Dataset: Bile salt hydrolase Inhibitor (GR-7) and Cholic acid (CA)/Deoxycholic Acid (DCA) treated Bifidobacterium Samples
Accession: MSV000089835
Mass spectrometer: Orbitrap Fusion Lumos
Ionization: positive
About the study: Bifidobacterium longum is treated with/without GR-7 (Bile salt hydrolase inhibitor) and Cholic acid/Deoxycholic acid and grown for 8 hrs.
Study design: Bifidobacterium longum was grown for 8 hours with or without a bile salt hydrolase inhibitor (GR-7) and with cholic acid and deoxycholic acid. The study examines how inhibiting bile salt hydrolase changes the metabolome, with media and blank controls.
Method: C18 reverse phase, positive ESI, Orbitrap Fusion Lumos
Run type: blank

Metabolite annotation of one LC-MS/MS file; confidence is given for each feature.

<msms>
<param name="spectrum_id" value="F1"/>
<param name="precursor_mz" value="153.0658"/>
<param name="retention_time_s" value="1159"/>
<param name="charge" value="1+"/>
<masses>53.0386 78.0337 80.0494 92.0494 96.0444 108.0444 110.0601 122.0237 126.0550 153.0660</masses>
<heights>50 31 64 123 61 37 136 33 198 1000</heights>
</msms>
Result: [M+H]+ of C7H8N2O2: N1-Methyl-2-pyridone-5-carboxamide, Cn1cc(C(N)=O)ccc1=O, or an isomer much like it. Class: Pyridines and derivatives. Confidence 0.97.
Chance of each structure for C7H8N2O2 [M+H]+: N1-Methyl-2-pyridone-5-carboxamide, Cn1cc(C(N)=O)ccc1=O: 0.48 | something else: 0.52
Annotated peaks: 53.0386: C4H5+ | 78.0337: C5H4N+ (loss of C2H5NO2) | 80.0494: C5H6N+ (loss of C2H3NO2) | 92.0494: C6H6N+ (loss of CH3NO2) | 96.0444: C5H6NO+ (loss of C2H3NO) | 108.0444: C6H6NO+ (loss of CH3NO) | 110.0601: C6H8NO+ (loss of HNCO) | 122.0237: C6H4NO2+ (loss of CH5N) | 126.0550: C6H8NO2+ (loss of HCN) | 153.0660: C7H9N2O2+ (precursor)

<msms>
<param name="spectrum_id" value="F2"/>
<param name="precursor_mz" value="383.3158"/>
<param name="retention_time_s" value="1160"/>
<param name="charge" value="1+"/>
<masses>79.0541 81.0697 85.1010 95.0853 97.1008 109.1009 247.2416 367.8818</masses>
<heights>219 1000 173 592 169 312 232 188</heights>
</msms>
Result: Ion formula C23H43O4+; adduct and structure open. Possibly formed in the source. Confidence 0.95.
Annotated peaks: 79.0541: C6H7+ | 81.0697: C6H9+ | 85.1010: C6H13+ | 95.0853: C7H11+ | 97.1008: C7H13+ | 109.1009: C8H13+ | 247.2416: C18H31+

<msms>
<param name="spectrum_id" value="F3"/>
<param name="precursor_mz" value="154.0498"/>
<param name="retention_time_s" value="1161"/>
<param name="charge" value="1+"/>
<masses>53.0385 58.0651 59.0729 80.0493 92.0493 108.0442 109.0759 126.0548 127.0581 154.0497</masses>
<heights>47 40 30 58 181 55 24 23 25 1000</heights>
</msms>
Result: Likely formula C7H7NO3 ([M+H]+, ion C7H8NO3+). Confidence 0.95.
Annotated peaks: 53.0385: C4H5+ | 80.0493: C5H6N+ (loss of C2H2O3) | 92.0493: C6H6N+ (loss of CH2O3) | 108.0442: C6H6NO+ (loss of CH2O2) | 126.0548: C6H8NO2+ (loss of CO) | 154.0497: C7H8NO3+ (precursor)

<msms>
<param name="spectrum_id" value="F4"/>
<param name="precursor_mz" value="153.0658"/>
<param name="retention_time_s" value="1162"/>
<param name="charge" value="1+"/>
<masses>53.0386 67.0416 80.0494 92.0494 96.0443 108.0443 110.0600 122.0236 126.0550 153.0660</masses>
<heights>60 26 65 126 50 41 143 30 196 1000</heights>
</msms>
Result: [M+H]+ of C7H8N2O2: N1-Methyl-2-pyridone-5-carboxamide, Cn1cc(C(N)=O)ccc1=O, or an isomer much like it. Class: Pyridines and derivatives. Confidence 0.97.
Chance of each structure for C7H8N2O2 [M+H]+: N1-Methyl-2-pyridone-5-carboxamide, Cn1cc(C(N)=O)ccc1=O: 0.48 | something else: 0.52
Annotated peaks: 53.0386: C4H5+ | 80.0494: C5H6N+ (loss of C2H3NO2) | 92.0494: C6H6N+ (loss of CH3NO2) | 96.0443: C5H6NO+ (loss of C2H3NO) | 108.0443: C6H6NO+ (loss of CH3NO) | 110.0600: C6H8NO+ (loss of HNCO) | 122.0236: C6H4NO2+ (loss of CH5N) | 126.0550: C6H8NO2+ (loss of HCN) | 153.0660: C7H9N2O2+ (precursor)

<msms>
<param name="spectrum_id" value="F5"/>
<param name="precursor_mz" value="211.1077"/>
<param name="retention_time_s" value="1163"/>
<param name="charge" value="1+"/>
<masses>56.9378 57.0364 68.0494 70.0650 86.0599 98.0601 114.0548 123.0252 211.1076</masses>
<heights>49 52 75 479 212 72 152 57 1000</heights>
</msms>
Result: Likely formula C10H14N2O3 ([M+H]+, ion C10H15N2O3+). Class: Carboxylic acids and derivatives. Confidence 0.94.
Chance of each structure for C10H14N2O3 [M+H]+: Cyclic-Pro-hyp, O=C1C2CC(O)CN2C(=O)C2CCCN12: 0.52 | something else: 0.48
Annotated peaks: 68.0494: C4H6N+ | 70.0650: C4H8N+ | 86.0599: C4H8NO+ | 98.0601: C5H8NO+ | 114.0548: C5H8NO2+ (loss of C5H7NO) | 211.1076: C10H15N2O3+ (precursor)

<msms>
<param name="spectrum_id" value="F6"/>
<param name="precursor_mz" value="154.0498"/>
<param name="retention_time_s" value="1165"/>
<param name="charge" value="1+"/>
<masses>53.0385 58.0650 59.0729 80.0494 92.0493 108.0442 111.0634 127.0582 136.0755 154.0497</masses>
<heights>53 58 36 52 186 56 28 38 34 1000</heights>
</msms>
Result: Likely formula C7H7NO3 ([M+H]+, ion C7H8NO3+). Confidence 0.95.
Annotated peaks: 53.0385: C4H5+ | 80.0494: C5H6N+ (loss of C2H2O3) | 92.0493: C6H6N+ (loss of CH2O3) | 108.0442: C6H6NO+ (loss of CH2O2) | 154.0497: C7H8NO3+ (precursor)

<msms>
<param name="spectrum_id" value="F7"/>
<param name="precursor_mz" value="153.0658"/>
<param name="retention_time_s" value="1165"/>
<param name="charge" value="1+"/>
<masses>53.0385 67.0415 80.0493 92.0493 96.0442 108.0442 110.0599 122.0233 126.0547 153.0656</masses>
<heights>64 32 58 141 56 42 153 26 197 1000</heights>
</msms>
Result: [M+H]+ of C7H8N2O2: N1-Methyl-2-pyridone-5-carboxamide, Cn1cc(C(N)=O)ccc1=O, or an isomer much like it. Class: Pyridines and derivatives. Confidence 0.97.
Chance of each structure for C7H8N2O2 [M+H]+: N1-Methyl-2-pyridone-5-carboxamide, Cn1cc(C(N)=O)ccc1=O: 0.48 | something else: 0.52
Annotated peaks: 53.0385: C4H5+ | 80.0493: C5H6N+ (loss of C2H3NO2) | 92.0493: C6H6N+ (loss of CH3NO2) | 96.0442: C5H6NO+ (loss of C2H3NO) | 108.0442: C6H6NO+ (loss of CH3NO) | 110.0599: C6H8NO+ (loss of HNCO) | 122.0233: C6H4NO2+ (loss of CH5N) | 126.0547: C6H8NO2+ (loss of HCN) | 153.0656: C7H9N2O2+ (precursor)

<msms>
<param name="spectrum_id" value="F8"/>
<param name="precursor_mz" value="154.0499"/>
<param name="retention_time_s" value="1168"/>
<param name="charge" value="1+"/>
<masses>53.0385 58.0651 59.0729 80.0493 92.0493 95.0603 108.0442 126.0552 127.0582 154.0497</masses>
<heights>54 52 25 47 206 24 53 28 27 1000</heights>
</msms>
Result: Likely formula C7H7NO3 ([M+H]+, ion C7H8NO3+). Confidence 0.95.
Annotated peaks: 53.0385: C4H5+ | 80.0493: C5H6N+ (loss of C2H2O3) | 92.0493: C6H6N+ (loss of CH2O3) | 108.0442: C6H6NO+ (loss of CH2O2) | 126.0552: C6H8NO2+ (loss of CO) | 154.0497: C7H8NO3+ (precursor)

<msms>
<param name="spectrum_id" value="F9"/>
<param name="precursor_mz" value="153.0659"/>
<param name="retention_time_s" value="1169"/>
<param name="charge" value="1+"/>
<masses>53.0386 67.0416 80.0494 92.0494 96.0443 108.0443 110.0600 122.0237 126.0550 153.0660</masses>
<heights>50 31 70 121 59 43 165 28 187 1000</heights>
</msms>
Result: [M+H]+ of C7H8N2O2: N1-Methyl-2-pyridone-5-carboxamide, Cn1cc(C(N)=O)ccc1=O, or an isomer much like it. Class: Pyridines and derivatives. Confidence 0.97.
Chance of each structure for C7H8N2O2 [M+H]+: N1-Methyl-2-pyridone-5-carboxamide, Cn1cc(C(N)=O)ccc1=O: 0.48 | something else: 0.52
Annotated peaks: 53.0386: C4H5+ | 80.0494: C5H6N+ (loss of C2H3NO2) | 92.0494: C6H6N+ (loss of CH3NO2) | 96.0443: C5H6NO+ (loss of C2H3NO) | 108.0443: C6H6NO+ (loss of CH3NO) | 110.0600: C6H8NO+ (loss of HNCO) | 122.0237: C6H4NO2+ (loss of CH5N) | 126.0550: C6H8NO2+ (loss of HCN) | 153.0660: C7H9N2O2+ (precursor)

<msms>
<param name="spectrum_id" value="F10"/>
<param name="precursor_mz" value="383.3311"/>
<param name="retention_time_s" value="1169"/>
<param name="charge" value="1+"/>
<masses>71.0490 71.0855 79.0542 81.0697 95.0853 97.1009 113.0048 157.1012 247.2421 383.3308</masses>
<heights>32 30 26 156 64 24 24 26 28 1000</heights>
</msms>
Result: Ion formula C27H43O+; adduct and structure open. Class: Steroids and steroid derivatives. Confidence 1.00.
Annotated peaks: 71.0490: C4H7O+ | 71.0855: C5H11+ | 79.0542: C6H7+ | 81.0697: C6H9+ | 95.0853: C7H11+ | 97.1009: C7H13+ | 157.1012: C12H13+ | 247.2421: C18H31+ | 383.3308: C27H43O+ (precursor)

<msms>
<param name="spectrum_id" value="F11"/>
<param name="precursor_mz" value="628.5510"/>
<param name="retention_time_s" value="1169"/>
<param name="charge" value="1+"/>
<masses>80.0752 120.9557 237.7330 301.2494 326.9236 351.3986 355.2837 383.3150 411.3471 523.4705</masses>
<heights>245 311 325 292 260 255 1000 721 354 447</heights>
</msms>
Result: Likely formula C37H70O6 ([M+NH4]+, ion C37H74NO6+). Class: Glycerolipids. Confidence 0.97.
Annotated peaks: 351.3986: C25H51+ | 355.2837: C21H39O4+ | 383.3150: C23H43O4+ | 411.3471: C25H47O4+ | 523.4705: C33H63O4+

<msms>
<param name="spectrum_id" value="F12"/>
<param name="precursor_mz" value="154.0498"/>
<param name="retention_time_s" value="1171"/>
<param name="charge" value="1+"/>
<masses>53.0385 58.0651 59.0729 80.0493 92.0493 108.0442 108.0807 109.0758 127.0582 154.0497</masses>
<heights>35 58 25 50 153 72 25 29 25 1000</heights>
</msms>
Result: Likely formula C7H7NO3 ([M+H]+, ion C7H8NO3+). Confidence 0.94.
Annotated peaks: 53.0385: C4H5+ | 80.0493: C5H6N+ (loss of C2H2O3) | 92.0493: C6H6N+ (loss of CH2O3) | 108.0442: C6H6NO+ (loss of CH2O2) | 154.0497: C7H8NO3+ (precursor)
